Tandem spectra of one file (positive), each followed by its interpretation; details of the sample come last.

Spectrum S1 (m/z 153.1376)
54.035	378	C3H4N+ loss of C6H13N
55.055	304	C4H7+ loss of C5H10N2
56.060	175
58.065	117
68.049	130	C4H6N+ loss of C5H11N
69.056	146
69.069	658	C5H9+ loss of C4H8N2
80.048	329	C5H6N+ loss of C4H11N
84.072	218
92.900	280
96.080	449	C6H10N+ loss of C3H7N
97.076	575	C5H9N2+ loss of C4H8
98.085	899
109.074	122	C6H9N2+ loss of C3H8
111.092	999	C6H11N2+ loss of C3H6
112.098	170
125.108	112	C7H13N2+ loss of C2H4
153.139	398	precursor
-> [M+H]+ of C9H16N2. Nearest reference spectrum 1,8-Diazabicyclo[5.4.0]undec-7-ene, C1CCC2=NCCCN2CC1; the fit is partial, so an isomer is as likely. Belongs to Organoheterocyclic compounds > Azepanes. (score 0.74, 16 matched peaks). Elutes at 0.5 min.

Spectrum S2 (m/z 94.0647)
50.015	267
51.024	329	C4H3+ loss of C2H5N
51.940	64
52.031	999
53.040	331
53.082	21
53.952	45
56.047	40
67.935	100
76.005	145
78.033	279	C5H4N+ loss of CH4
79.041	322
80.046	32
92.049	242
94.067	69
-> Composition C6H8N+; not identified further. Likely class: Pyridines and derivatives. May be an in-source fragment. (p = 1.00). Elutes at 1.5 min.

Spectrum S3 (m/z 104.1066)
58.064	999	C3H8N+ loss of C2H6O
59.066	24
60.080	200	C3H10N+ loss of C2H4O
65.995	32
74.921	260
76.936	47
-> Composition C5H14NO+; not identified further. Likely class: Organonitrogen compounds. (p = 1.00). Elutes at 3.6 min.

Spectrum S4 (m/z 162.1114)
51.023	472	C4H3+
55.975	272
58.066	999	C3H8N+
59.072	197
60.081	738	C3H10N+
61.028	268	C2H5O2+
69.975	163
70.065	242	C4H8N+ loss of C3H8O3
74.919	244
77.037	317
79.022	143
84.961	427
91.055	162	C7H7+ loss of H9NO3
102.092	142	C5H12NO+ loss of C2H4O2
107.069	252
122.092	263
122.964	165
156.799	136
-> Composition C7H16NO3+; not identified further. (p = 0.97). Elutes at 2.0 min.

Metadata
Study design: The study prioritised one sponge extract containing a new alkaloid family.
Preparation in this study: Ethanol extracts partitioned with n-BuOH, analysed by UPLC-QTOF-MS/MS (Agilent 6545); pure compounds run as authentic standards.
Run type: standard
Method: UPLC-QTOF MS/MS, Agilent 6545
Project: Marine Specimens Lab
Repository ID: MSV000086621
